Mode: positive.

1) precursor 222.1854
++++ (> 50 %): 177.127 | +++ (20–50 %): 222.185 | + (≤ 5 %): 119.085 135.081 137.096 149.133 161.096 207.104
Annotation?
The ion is C14H24NO+. tR 6.3 min.
Assigned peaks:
  222.185 C14H24NO+ (precursor)
  177.127 C12H17O+ (C2H7N lost)

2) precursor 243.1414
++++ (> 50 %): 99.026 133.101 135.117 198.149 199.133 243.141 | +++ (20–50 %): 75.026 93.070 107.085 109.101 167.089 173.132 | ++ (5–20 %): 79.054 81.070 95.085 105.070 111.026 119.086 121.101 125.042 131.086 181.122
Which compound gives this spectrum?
The ion is C13H23O2S+. tR 6.3 min.
Assigned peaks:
  243.141 C13H23O2S+ (precursor)
  181.122 C11H17O2+ (C2H6S lost)
  173.132 C13H17+ (H6O2S lost)
  167.089 C10H15S+ (C3H8O2 lost)
  135.117 C10H15+ (C3H8O2S lost)
  133.101 C10H13+ (C3H10O2S lost)
  131.086 C10H11+ (C3H12O2S lost)
  125.042 C7H9S+ (C6H14O2 lost)
  121.101 C9H13+ (C4H10O2S lost)
  119.086 C9H11+ (C4H12O2S lost)
  111.026 C6H7S+ (C7H16O2 lost)
  109.101 C8H13+ (C5H10O2S lost)
  107.085 C8H11+ (C5H12O2S lost)
  105.070 C8H9+ (C5H14O2S lost)
  99.026 C5H7S+ (C8H16O2 lost)
  95.085 C7H11+ (C6H12O2S lost)
  93.070 C7H9+ (C6H14O2S lost)
  81.070 C6H9+ (C7H14O2S lost)
  79.054 C6H7+ (C7H16O2S lost)
  75.026 C3H7S+ (C10H16O2 lost)

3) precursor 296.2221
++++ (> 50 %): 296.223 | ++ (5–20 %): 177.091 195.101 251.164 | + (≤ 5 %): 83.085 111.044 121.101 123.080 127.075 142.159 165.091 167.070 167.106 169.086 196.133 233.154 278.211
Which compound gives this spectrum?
The ion is C17H30NO3+. tR 6.4 min.
Assigned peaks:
  296.223 C17H30NO3+ (precursor)
  251.164 C15H23O3+ (C2H7N lost)
  233.154 C15H21O2+ (C2H9NO lost)
  195.101 C11H15O3+ (C6H15N lost)
  169.086 C9H13O3+ (C8H17N lost)
  167.106 C10H15O2+ (C7H15NO lost)
  165.091 C10H13O2+ (C7H17NO lost)
  142.159 C9H20N+ (C8H10O3 lost)
  127.075 C7H11O2+ (C10H19NO lost)
  123.080 C8H11O+ (C9H19NO2 lost)
  121.101 C9H13+ (C8H17NO3 lost)
  111.044 C6H7O2+ (C11H23NO lost)

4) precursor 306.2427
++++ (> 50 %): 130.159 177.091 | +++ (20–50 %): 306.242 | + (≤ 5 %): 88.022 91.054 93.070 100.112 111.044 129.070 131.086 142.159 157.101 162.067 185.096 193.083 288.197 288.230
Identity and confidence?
The ion is C19H32NO2+. tR 6.4 min.
Assigned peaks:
  306.242 C19H32NO2+ (precursor)
  177.091 C11H13O2+ (C8H19N lost)
  130.159 C8H20N+ (C11H12O2 lost)

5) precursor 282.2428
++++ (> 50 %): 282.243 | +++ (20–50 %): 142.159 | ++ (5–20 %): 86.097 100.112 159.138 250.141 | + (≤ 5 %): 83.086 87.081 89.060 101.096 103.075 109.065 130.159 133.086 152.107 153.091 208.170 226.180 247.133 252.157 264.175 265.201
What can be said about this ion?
The ion is C17H32NO2+. tR 6.4 min.
Assigned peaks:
  282.243 C17H32NO2+ (precursor)
  226.180 C13H24NO2+ (C4H8 lost)
  208.170 C13H22NO+ (C4H10O lost)
  159.138 C9H19O2+ (C8H13N lost)
  153.091 C9H13O2+ (C8H19N lost)
  152.107 C9H14NO+ (C8H18O lost)
  142.159 C9H20N+ (C8H12O2 lost)
  103.075 C5H11O2+ (C12H21N lost)
  101.096 C6H13O+ (C11H19NO lost)
  100.112 C6H14N+ (C11H18O2 lost)
  87.081 C5H11O+ (C12H21NO lost)
  86.097 C5H12N+ (C12H20O2 lost)
  83.086 C6H11+ (C11H21NO2 lost)

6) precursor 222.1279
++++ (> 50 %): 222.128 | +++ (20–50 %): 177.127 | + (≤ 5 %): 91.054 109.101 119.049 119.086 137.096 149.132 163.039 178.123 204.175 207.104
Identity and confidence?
No annotation. tR 6.4 min.

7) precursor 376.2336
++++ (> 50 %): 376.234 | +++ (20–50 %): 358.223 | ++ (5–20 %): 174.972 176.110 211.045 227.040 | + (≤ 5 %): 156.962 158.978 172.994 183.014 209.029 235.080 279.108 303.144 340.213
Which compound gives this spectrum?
No confident match or formula. tR 6.5 min.

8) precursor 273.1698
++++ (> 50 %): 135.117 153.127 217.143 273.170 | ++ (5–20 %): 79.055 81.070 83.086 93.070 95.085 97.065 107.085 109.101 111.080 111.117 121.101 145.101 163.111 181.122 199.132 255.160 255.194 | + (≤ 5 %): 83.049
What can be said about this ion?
Ion C14H25O5+, likely [M+H]+ of C14H24O5; structure open. tR 6.5 min.
Assigned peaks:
  273.170 C14H25O5+ (precursor)
  217.143 C11H21O4+ (C3H4O lost)
  199.132 C11H19O3+ (C3H6O2 lost)
  181.122 C11H17O2+ (C3H8O3 lost)
  163.111 C11H15O+ (C3H10O4 lost)
  153.127 C10H17O+ (C4H8O4 lost)
  145.101 C11H13+ (C3H12O5 lost)
  135.117 C10H15+ (C4H10O5 lost)
  121.101 C9H13+ (C5H12O5 lost)
  111.117 C8H15+ (C6H10O5 lost)
  111.080 C7H11O+ (C7H14O4 lost)
  109.101 C8H13+ (C6H12O5 lost)
  107.085 C8H11+ (C6H14O5 lost)
  97.065 C6H9O+ (C8H16O4 lost)
  95.085 C7H11+ (C7H14O5 lost)
  93.070 C7H9+ (C7H16O5 lost)
  83.086 C6H11+ (C8H14O5 lost)
  83.049 C5H7O+ (C9H18O4 lost)
  81.070 C6H9+ (C8H16O5 lost)
  79.055 C6H7+ (C8H18O5 lost)

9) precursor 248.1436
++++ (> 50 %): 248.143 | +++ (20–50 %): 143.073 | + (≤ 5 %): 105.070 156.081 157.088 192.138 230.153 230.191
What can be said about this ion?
Ion C18H18N+, likely [M+H]+ of C18H17N; structure open. tR 6.5 min.
Assigned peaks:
  248.143 C18H18N+ (precursor)
  156.081 C11H10N+ (C7H8 lost)
  143.073 C10H9N+•
  105.070 C8H9+ (C10H9N lost)
Chance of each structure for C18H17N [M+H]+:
  1-(3-phenylpropyl)isoquinoline, c1ccc(CCCc2nccc3ccccc23)cc1 0.12
  5-(3-phenylpropyl)quinoline, c1ccc(CCCc2cccc3ncccc23)cc1 (in silico) 0.06
  2-[2-(3-methylphenyl)ethyl]quinoline, Cc1cccc(CCc2ccc3ccccc3n2)c1 0.05
  none of these 0.77

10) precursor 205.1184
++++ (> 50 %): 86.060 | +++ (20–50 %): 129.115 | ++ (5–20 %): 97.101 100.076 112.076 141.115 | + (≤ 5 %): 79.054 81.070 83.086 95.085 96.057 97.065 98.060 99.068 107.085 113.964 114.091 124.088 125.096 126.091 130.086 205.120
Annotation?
Ion C8H17N2O4+, likely [M+H]+ of C8H16N2O4; structure open. tR 6.6 min.
Assigned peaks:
  205.120 C8H17N2O4+ (precursor)
  114.091 C6H12NO+ (C2H5NO3 lost)
  112.076 C6H10NO+ (C2H7NO3 lost)
  100.076 C5H10NO+ (C3H7NO3 lost)
  97.101 C7H13+ (CH4N2O4 lost)
  86.060 C4H8NO+ (C4H9NO3 lost)
Chance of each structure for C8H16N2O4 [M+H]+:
  (8-amino-8-oxooctyl) nitrate, NC(=O)CCCCCCCO[N+](=O)[O-] 0.24
  none of these 0.76

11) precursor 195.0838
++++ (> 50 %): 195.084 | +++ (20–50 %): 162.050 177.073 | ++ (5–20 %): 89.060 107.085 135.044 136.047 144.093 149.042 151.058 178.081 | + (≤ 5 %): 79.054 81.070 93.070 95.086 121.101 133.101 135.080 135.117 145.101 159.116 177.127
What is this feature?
The ion is C11H15OS+. tR 6.6 min.
Assigned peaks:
  195.084 C11H15OS+ (precursor)
  178.081 C11H14S+•
  177.073 C11H13S+ (H2O lost)
  162.050 C10H10S+•
  151.058 C9H11S+ (C2H4O lost)
  149.042 C9H9S+ (C2H6O lost)
  145.101 C11H13+ (H2OS lost)
  144.093 C11H12+•
  135.117 C10H15+ (COS lost)
  135.080 C9H11O+ (C2H4S lost)
  133.101 C10H13+ (CH2OS lost)
  121.101 C9H13+ (C2H2OS lost)
  107.085 C8H11+ (C3H4OS lost)
  95.086 C7H11+ (C4H4OS lost)
  93.070 C7H9+ (C4H6OS lost)
  81.070 C6H9+ (C5H6OS lost)
  79.054 C6H7+ (C5H8OS lost)

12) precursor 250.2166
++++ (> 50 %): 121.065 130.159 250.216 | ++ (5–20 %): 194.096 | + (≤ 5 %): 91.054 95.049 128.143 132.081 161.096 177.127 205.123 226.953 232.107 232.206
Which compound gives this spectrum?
Ion C16H28NO+, likely [M+H]+ of C16H27NO; structure open. tR 6.7 min.
Assigned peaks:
  250.216 C16H28NO+ (precursor)
  177.127 C12H17O+ (C4H11N lost)
  130.159 C8H20N+ (C8H8O lost)
  121.065 C8H9O+ (C8H19N lost)

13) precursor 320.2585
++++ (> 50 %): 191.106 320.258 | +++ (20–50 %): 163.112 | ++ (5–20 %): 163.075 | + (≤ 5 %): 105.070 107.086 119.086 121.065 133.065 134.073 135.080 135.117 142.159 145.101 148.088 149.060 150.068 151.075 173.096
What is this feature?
The ion is C20H34NO2+. tR 6.7 min.
Assigned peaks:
  320.258 C20H34NO2+ (precursor)
  191.106 C12H15O2+ (C8H19N lost)
  163.112 C11H15O+ (C9H19NO lost)
  163.075 C10H11O2+ (C10H23N lost)
  151.075 C9H11O2+ (C11H23N lost)

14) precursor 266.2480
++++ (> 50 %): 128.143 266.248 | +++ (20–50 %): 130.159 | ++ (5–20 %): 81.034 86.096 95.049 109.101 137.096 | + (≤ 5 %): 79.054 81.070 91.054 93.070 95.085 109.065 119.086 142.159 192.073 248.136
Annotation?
Ion formula probably C17H32NO+. tR 6.8 min.
Assigned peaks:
  266.248 C17H32NO+ (precursor)
  137.096 C9H13O+ (C8H19N lost)
  130.159 C8H20N+ (C9H12O lost)
  128.143 C8H18N+ (C9H14O lost)
  109.101 C8H13+ (C9H19NO lost)
  95.049 C6H7O+ (C11H25N lost)
  86.096 C5H12N+ (C12H20O lost)
  81.034 C5H5O+ (C12H27N lost)

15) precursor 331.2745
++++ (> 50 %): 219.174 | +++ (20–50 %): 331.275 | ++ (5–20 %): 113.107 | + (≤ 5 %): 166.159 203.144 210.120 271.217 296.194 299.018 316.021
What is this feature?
Ion C21H35N2O+, likely [M+H]+ of C21H34N2O; structure open. Class: Benzene and substituted derivatives. tR 6.8 min.
Assigned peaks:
  331.275 C21H35N2O+ (precursor)
  219.174 C15H23O+ (C6H12N2 lost)
  113.107 C6H13N2+

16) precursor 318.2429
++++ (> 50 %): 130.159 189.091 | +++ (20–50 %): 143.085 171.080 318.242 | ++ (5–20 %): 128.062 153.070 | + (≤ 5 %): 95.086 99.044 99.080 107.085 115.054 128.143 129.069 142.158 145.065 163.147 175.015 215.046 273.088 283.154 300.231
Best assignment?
Ion C20H32NO2+, likely [M+H]+ of C20H31NO2; structure open. tR 6.8 min.
Assigned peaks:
  318.242 C20H32NO2+ (precursor)
  189.091 C12H13O2+ (C8H19N lost)
  171.080 C12H11O+ (C8H21NO lost)
  153.070 C12H9+ (C8H23NO2 lost)
  143.085 C11H11+ (C9H21NO2 lost)
  130.159 C8H20N+ (C12H12O2 lost)
  128.062 C10H8+•

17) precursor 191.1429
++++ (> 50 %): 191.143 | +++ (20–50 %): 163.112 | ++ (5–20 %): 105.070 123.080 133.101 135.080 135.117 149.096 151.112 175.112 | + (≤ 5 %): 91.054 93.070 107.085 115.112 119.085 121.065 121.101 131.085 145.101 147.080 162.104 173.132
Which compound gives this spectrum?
The ion is C13H19O+. tR 6.9 min.
Assigned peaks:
  191.143 C13H19O+ (precursor)
  175.112 C12H15O+ (CH4 lost)
  173.132 C13H17+ (H2O lost)
  163.112 C11H15O+ (C2H4 lost)
  151.112 C10H15O+ (C3H4 lost)
  149.096 C10H13O+ (C3H6 lost)
  147.080 C10H11O+ (C3H8 lost)
  145.101 C11H13+ (C2H6O lost)
  135.117 C10H15+ (C3H4O lost)
  135.080 C9H11O+ (C4H8 lost)
  133.101 C10H13+ (C3H6O lost)
  131.085 C10H11+ (C3H8O lost)
  123.080 C8H11O+ (C5H8 lost)
  121.101 C9H13+ (C4H6O lost)
  121.065 C8H9O+ (C5H10 lost)
  119.085 C9H11+ (C4H8O lost)
  115.112 C7H15O+ (C6H4 lost)
  107.085 C8H11+ (C5H8O lost)
  105.070 C8H9+ (C5H10O lost)
  93.070 C7H9+ (C6H10O lost)
  91.054 C7H7+ (C6H12O lost)

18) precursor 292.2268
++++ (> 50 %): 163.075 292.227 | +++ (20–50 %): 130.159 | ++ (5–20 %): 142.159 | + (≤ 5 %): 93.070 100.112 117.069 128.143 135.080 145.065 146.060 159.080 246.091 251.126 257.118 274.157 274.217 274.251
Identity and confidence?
Ion C18H30NO2+, likely [M+H]+ of C18H29NO2; structure open. tR 7.0 min.
Assigned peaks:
  292.227 C18H30NO2+ (precursor)
  274.217 C18H28NO+ (H2O lost)
  163.075 C10H11O2+ (C8H19N lost)
  142.159 C9H20N+ (C9H10O2 lost)
  130.159 C8H20N+ (C10H10O2 lost)
Chance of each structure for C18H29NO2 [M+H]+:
  6-(dibutylamino)-5,6,7,8-tetrahydronaphthalene-1,2-diol, CCCCN(CCCC)C1CCc2c(ccc(O)c2O)C1 0.19
  none of these 0.81

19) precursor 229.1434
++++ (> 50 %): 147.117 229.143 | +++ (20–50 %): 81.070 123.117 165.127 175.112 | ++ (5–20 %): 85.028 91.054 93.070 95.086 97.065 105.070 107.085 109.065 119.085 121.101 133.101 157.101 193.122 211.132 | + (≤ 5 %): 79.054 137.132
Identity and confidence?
C12H20O4, [M+H]+: FA 12:2;O2 or an isomer (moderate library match). Only the carbons, unsaturation and extra oxygens of the chain are known. (fatty acid). tR 7.0 min.
Assigned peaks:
  229.143 C12H21O4+ (precursor)
  193.122 C12H17O2+ (2 H2O lost)
  175.112 C12H15O+ (3 H2O lost)
  165.127 C11H17O+ (CH2O2 + H2O lost)
  157.101 C12H13+ (H8O4 lost)
  147.117 C11H15+ (CH6O4 lost)
  137.132 C10H17+ (C2H4O4 lost)
  133.101 C10H13+ (C2H8O4 lost)
  123.117 C9H15+ (C3H6O4 lost)
  121.101 C9H13+ (C3H8O4 lost)
  119.085 C9H11+ (C3H10O4 lost)
  109.065 C7H9O+ (C5H12O3 lost)
  107.085 C8H11+ (C4H10O4 lost)
  105.070 C8H9+ (C4H12O4 lost)
  97.065 C6H9O+ (C6H12O3 lost)
  95.086 C7H11+ (C5H10O4 lost)
  93.070 C7H9+ (C5H12O4 lost)
  91.054 C7H7+ (C5H14O4 lost)
  81.070 C6H9+ (C6H12O4 lost)
  79.054 C6H7+ (C6H14O4 lost)

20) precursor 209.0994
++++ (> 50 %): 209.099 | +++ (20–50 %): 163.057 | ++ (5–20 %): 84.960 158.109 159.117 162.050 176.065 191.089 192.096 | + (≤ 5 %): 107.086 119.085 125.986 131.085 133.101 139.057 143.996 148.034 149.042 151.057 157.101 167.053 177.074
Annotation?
The ion is C12H17OS+. tR 7.0 min.
Assigned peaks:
  209.099 C12H17OS+ (precursor)
  192.096 C12H16S+•
  191.089 C12H15S+ (H2O lost)
  177.074 C11H13S+ (CH4O lost)
  176.065 C11H12S+•
  167.053 C9H11OS+ (C3H6 lost)
  163.057 C10H11S+ (C2H6O lost)
  162.050 C10H10S+•
  159.117 C12H15+ (H2OS lost)
  158.109 C12H14+•
  151.057 C9H11S+ (C3H6O lost)
  149.042 C9H9S+ (C3H8O lost)
  133.101 C10H13+ (C2H4OS lost)
  131.085 C10H11+ (C2H6OS lost)
  107.086 C8H11+ (C4H6OS lost)

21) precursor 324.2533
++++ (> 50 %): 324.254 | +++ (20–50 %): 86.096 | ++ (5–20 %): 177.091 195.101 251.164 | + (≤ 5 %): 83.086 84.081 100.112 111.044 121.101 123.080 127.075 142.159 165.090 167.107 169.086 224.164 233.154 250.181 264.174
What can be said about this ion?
Ion C19H34NO3+, likely [M+H]+ of C19H33NO3; structure open. tR 7.0 min.
Assigned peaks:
  324.254 C19H34NO3+ (precursor)
  251.164 C15H23O3+ (C4H11N lost)
  195.101 C11H15O3+ (C8H19N lost)
  177.091 C11H13O2+ (C8H21NO lost)
  167.107 C10H15O2+ (C9H19NO lost)
  142.159 C9H20N+ (C10H14O3 lost)
  127.075 C7H11O2+ (C12H23NO lost)
  86.096 C5H12N+
Chance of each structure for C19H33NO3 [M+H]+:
  2-(1,2,2-tributyl-4-oxopiperidin-3-ylidene)acetic acid, CCCCN1CCC(=O)C(=CC(=O)O)C1(CCCC)CCCC 0.32
  none of these 0.68

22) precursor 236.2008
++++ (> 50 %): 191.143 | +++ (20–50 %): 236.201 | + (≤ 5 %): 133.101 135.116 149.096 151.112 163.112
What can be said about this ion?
The ion is C15H26NO+. tR 7.0 min.
Assigned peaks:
  236.201 C15H26NO+ (precursor)
  191.143 C13H19O+ (C2H7N lost)

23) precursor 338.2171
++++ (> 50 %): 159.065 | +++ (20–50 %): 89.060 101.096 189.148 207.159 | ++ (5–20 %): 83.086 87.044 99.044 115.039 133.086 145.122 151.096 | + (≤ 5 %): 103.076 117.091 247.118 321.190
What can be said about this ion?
Ion C15H32NO7+, likely [M+NH4]+ of C15H28O7; structure open. tR 7.1 min.
Assigned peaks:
  207.159 C10H23O4+ (C5H9NO3 lost)
  189.148 C10H21O3+ (C5H11NO4 lost)
  159.065 C7H11O4+ (C8H21NO3 lost)
  151.096 C6H15O4+ (C9H17NO3 lost)
  145.122 C8H17O2+ (C7H15NO5 lost)
  133.086 C6H13O3+
  117.091 C6H13O2+
  115.039 C5H7O3+
  101.096 C6H13O+
  99.044 C5H7O2+
  89.060 C4H9O2+
  87.044 C4H7O2+
  83.086 C6H11+
Chance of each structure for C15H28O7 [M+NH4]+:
  CCCCOCCOCCOCCOC(=O)CCCC(=O)O (in silico) 0.07
  CCCCOCCOCCOCCOC(=O)C(C)OC(C)=O (in silico) 0.04
  none of these 0.89

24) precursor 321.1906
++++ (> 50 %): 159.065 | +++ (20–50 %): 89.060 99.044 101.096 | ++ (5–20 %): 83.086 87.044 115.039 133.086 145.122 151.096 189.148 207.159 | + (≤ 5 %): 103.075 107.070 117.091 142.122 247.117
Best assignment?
The ion is C15H29O7+. tR 7.1 min.
Assigned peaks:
  207.159 C10H23O4+ (C5H6O3 lost)
  189.148 C10H21O3+ (C5H8O4 lost)
  159.065 C7H11O4+ (C8H18O3 lost)
  151.096 C6H15O4+ (C9H14O3 lost)
  145.122 C8H17O2+ (C7H12O5 lost)
  133.086 C6H13O3+ (C9H16O4 lost)
  117.091 C6H13O2+
  115.039 C5H7O3+
  101.096 C6H13O+
  99.044 C5H7O2+
  89.060 C4H9O2+
  87.044 C4H7O2+
  83.086 C6H11+

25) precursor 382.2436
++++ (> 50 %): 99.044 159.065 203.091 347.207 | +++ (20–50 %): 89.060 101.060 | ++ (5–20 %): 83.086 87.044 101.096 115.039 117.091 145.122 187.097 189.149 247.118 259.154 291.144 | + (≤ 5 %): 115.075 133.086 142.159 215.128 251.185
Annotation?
Ion C17H36NO8+, likely [M+NH4]+ of C17H32O8; structure open. Class: Carboxylic acids and derivatives. tR 7.2 min.
Assigned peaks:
  347.207 C17H31O7+ (H2O + NH3 lost)
  251.185 C12H27O5+ (C5H9NO3 lost)
  203.091 C9H15O5+ (C8H21NO3 lost)
  189.149 C10H21O3+ (C7H15NO5 lost)
  187.097 C9H15O4+ (C8H21NO4 lost)
  159.065 C7H11O4+
  145.122 C8H17O2+
  133.086 C6H13O3+
  117.091 C6H13O2+
  115.075 C6H11O2+
  115.039 C5H7O3+
  101.096 C6H13O+
  101.060 C5H9O2+
  99.044 C5H7O2+
  89.060 C4H9O2+
  87.044 C4H7O2+
  83.086 C6H11+
Chance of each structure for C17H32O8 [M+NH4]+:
  CCCCOCCOCCOCCOCCOC(=O)CCCC(=O)O (in silico) 0.16
  none of these 0.84

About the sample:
Source given for the study: environmental samples
Instrument: Q Exactive
Preparation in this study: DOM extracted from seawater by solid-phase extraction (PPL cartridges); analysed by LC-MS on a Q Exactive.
Sample metadata: extract: solid-phase extraction (PPL); method: Q Exactive LC-MS; setting: coral reef; material: coral reef seawater dissolved organic matter
Study: DOM - Curacao Coral Reef
Accession: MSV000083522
